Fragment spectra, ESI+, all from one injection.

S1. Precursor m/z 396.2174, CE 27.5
(163.0630 114) (C9H9NO2+•)
(178.0864 1000) (C10H12NO2+)
(396.2175 79) (precursor)
ID: Best ion formula, uncertain: C24H30NO4+. Class: Protoberberine alkaloids and derivatives.

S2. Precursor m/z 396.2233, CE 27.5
(53.0394 50) (C4H5+)
(55.0188 73) (C3H3O+)
(57.0344 66) (C3H5O+)
(61.0293 57) (C2H5O2+)
(69.0344 384) (C4H5O+)
(70.0677 45)
(73.0293 61) (C3H5O2+)
(81.0342 229) (C5H5O+)
(85.0291 1000) (C4H5O2+)
(87.0084 486) (C3H3O3+)
(97.0290 279) (C5H5O2+)
(99.0446 121) (C5H7O2+)
(105.0187 830) (C3H5O4+)
(109.0288 289) (C6H5O2+)
(127.0393 700) (C6H7O3+)
(145.0496 365) (C6H9O4+)
(159.0289 91) (C6H7O5+)
(231.0500 294)
(249.0604 91)
ID: C17H34NO9+; most likely C17H30O9 as [M+NH4]+. No structure assigned. Class: Fatty Acyls.
Structure candidates for C17H30O9 [M+NH4]+, most likely first: 0.17 CCCCCCCCOC1OC(COC(=O)CC(=O)O)C(O)C(O)C1O (in silico); 0.83 other

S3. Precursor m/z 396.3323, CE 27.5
(57.0708 542) (C4H9+)
(59.0501 164) (C3H7O+)
(70.0551 42)
(71.0863 1000) (C5H11+)
(85.1019 573) (C6H13+)
(89.0603 573) (C4H9O2+)
(127.1485 96) (C9H19+)
(133.0860 239) (C6H13O3+)
(177.1122 259) (C8H17O4+)
(185.1903 133) (C12H25O+)
(195.1227 223) (C8H19O5+)
(235.1530 42)
(239.1491 167) (C10H23O6+ (loss of C10H23N))
(379.3055 192) (C20H43O6+ (loss of NH3))
ID: C20H46NO6+; most likely C20H42O6 as [M+NH4]+. No structure assigned. Class: Organooxygen compounds.
Structure candidates for C20H42O6 [M+NH4]+, most likely first: 0.11 2-[2-[2-[2-(2-decoxyethoxy)ethoxy]ethoxy]ethoxy]ethanol, CCCCCCCCCCOCCOCCOCCOCCOCCO; 0.04 CCCCCCCCCOCCCOCCOCCOCCOCCO (in silico); 0.03 CCCCCCC(C)CCOCCOCCOCCOCCOCCO; 0.82 other

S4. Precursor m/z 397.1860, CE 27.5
(67.0551 238) (C5H7+)
(69.0343 244) (C4H5O+)
(79.0550 289) (C6H7+)
(81.0342 617) (C5H5O+)
(81.0706 641) (C6H9+)
(83.0499 374) (C5H7O+)
(91.0549 253) (C7H7+)
(93.0705 631) (C7H9+)
(95.0498 281) (C6H7O+)
(95.0862 437) (C7H11+)
(97.0654 402) (C6H9O+)
(99.0446 268) (C5H7O2+)
(105.0704 538) (C8H9+)
(107.0860 459) (C8H11+)
(109.0289 978) (C6H5O2+)
(109.0653 368) (C7H9O+)
(111.0809 289) (C7H11O+)
(119.0858 271) (C9H11+)
(121.0651 722) (C8H9O+)
(125.0601 298) (C7H9O2+)
(127.0392 411) (C6H7O3+)
(133.1014 266) (C10H13+)
(135.0806 213) (C9H11O+)
(139.0755 242) (C8H11O2+)
(147.1170 627) (C11H15+)
(165.1276 233) (C11H17O+)
(175.1120 542) (C12H15O+)
(189.1276 354) (C13H17O+)
(193.1226 479) (C12H17O2+)
(199.1117 255) (C14H15O+ (loss of C6H14O7))
(207.1377 204) (C13H19O2+ (loss of C7H10O6))
(211.1332 434) (C12H19O3+ (loss of C8H10O5))
(217.1225 1000) (C14H17O2+ (loss of C6H12O6))
(235.1331 961) (C14H19O3+ (loss of C6H10O5))
(253.1437 539) (C14H21O4+ (loss of C6H8O4))
(397.1855 513) (precursor)
ID: The ion is C20H29O8+.

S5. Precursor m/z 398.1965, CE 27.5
(91.0548 51) (C7H7+)
(98.9758 28)
(107.0496 35) (C7H7O+)
(115.0546 113) (C9H7+)
(137.0598 115) (C8H9O2+)
(143.0493 464) (C10H7O+)
(151.0755 676) (C9H11O2+)
(160.0521 55)
(162.0549 44) (C9H8NO2+)
(165.0911 51) (C10H13O2+)
(174.0551 44) (C10H8NO2+)
(175.0755 277) (C11H11O2+)
(176.0706 29) (C10H10NO2+)
(177.0790 65)
(178.0868 94) (C10H12NO2+)
(189.0927 37)
(204.1023 112) (C12H14NO2+ (loss of C11H14O3))
(232.0968 56) (C13H14NO3+ (loss of C10H14O2))
(246.1127 194) (C14H16NO3+ (loss of C9H12O2))
(247.1205 107) (C14H17NO3+•)
(267.1014 37) (C17H15O3+ (loss of C6H13NO2))
(281.1171 35) (C18H17O3+ (loss of C5H11NO2))
(313.1432 90) (C19H21O4+ (loss of C4H7NO))
(340.1543 210) (C20H22NO4+ (loss of C3H6O))
(398.1958 1000) (precursor)
ID: Best ion formula, uncertain: C23H28NO5+.

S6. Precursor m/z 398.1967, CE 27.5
(70.0764 14)
(221.0964 24) (C16H13O+ (loss of C7H15NO4))
(222.1038 17) (C16H14O+•)
(224.0837 19) (C15H12O2+•)
(225.0909 24) (C15H13O2+ (loss of C8H15NO3))
(226.0987 20) (C15H14O2+•)
(237.0912 15) (C16H13O2+ (loss of C7H15NO3))
(238.0989 31) (C16H14O2+•)
(239.1065 14) (C16H15O2+ (loss of C7H13NO3))
(249.0920 18) (C17H13O2+ (loss of C6H15NO3))
(250.0990 17) (C17H14O2+•)
(251.1068 24) (C17H15O2+ (loss of C6H13NO3))
(253.0861 14) (C16H13O3+ (loss of C7H15NO2))
(253.1230 35) (C17H17O2+ (loss of C6H11NO3))
(254.0944 22) (C16H14O3+•)
(255.1021 21) (C16H15O3+ (loss of C7H13NO2))
(265.1223 64) (C18H17O2+ (loss of C5H11NO3))
(267.1016 18) (C17H15O3+ (loss of C6H13NO2))
(268.1085 19)
(269.1176 26) (C17H17O3+ (loss of C6H11NO2))
(279.1024 25) (C18H15O3+ (loss of C5H13NO2))
(281.1174 144) (C18H17O3+ (loss of C5H11NO2))
(283.0967 16) (C17H15O4+ (loss of C6H13NO))
(284.1043 16)
(285.1122 60) (C17H17O4+ (loss of C6H11NO))
(294.1250 53) (C19H18O3+•)
(296.1408 162) (C19H20O3+•)
(297.1119 38) (C18H17O4+ (loss of C5H11NO))
(298.1195 31) (C18H18O4+•)
(299.1282 15) (C18H19O4+ (loss of C5H9NO))
(300.1363 33) (C18H20O4+•)
(310.1198 44) (C19H18O4+•)
(312.1357 66) (C19H20O4+•)
(327.1594 30) (C20H23O4+ (loss of C3H5NO))
(370.2015 54) (C22H28NO4+ (loss of CO))
(398.1963 1000) (precursor)
ID: Best ion formula, uncertain: C23H28NO5+.

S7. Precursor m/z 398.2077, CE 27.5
(70.0660 102) (C4H8N+)
(93.0579 44)
(106.0656 303) (C7H8N+)
(130.0653 64) (C9H8N+)
(206.0976 60) (C15H12N+ (loss of C7H16N2O4))
(221.1078 87) (C15H13N2+ (loss of C7H15NO4))
(222.1137 43)
(223.1231 1000) (C15H15N2+ (loss of C7H13NO4))
(239.1180 45) (C15H15N2O+ (loss of C7H13NO3))
(249.1233 74) (C13H17N2O3+ (loss of C9H11NO))
(320.1759 96) (C20H22N3O+ (loss of C2H6O3))
(366.1815 344) (C21H24N3O3+ (loss of CH4O))
(398.2077 865) (precursor)
ID: C22H28N3O4+; most likely C22H27N3O4 as [M+H]+. No structure assigned.

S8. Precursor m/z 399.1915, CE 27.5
(81.0706 35) (C6H9+)
(93.0702 26) (C7H9+)
(107.0860 34) (C8H11+)
(134.0966 32) (C9H12N+)
(151.0989 27)
(162.0915 103) (C10H12NO+)
(164.1073 28) (C10H14NO+)
(166.0503 57) (C8H8NO3+)
(176.1434 33) (C12H18N+)
(178.0502 31) (C9H8NO3+)
(178.1225 69) (C11H16NO+)
(178.1587 36) (C12H20N+)
(180.1384 140) (C11H18NO+)
(192.0656 40) (C10H10NO3+)
(204.1386 244) (C13H18NO+ (loss of C9H9NO4))
(206.1541 591) (C13H20NO+ (loss of C9H7NO4))
(255.1129 32) (C15H15N2O2+ (loss of C7H12O3))
(275.1508 33)
(283.1078 151) (C16H15N2O3+ (loss of C6H12O2))
(301.1185 85) (C16H17N2O4+ (loss of C6H10O))
(329.1143 48) (C17H17N2O5+ (loss of C5H10))
(381.2184 26)
(399.1911 1000) (precursor)
ID: The ion is C22H27N2O5+.

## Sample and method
Study organism: Erythrina variegata
Acquired on: Q Exactive
Title: Reference metabolome of Erythrina variegata, several tissues, redundant spectra removed
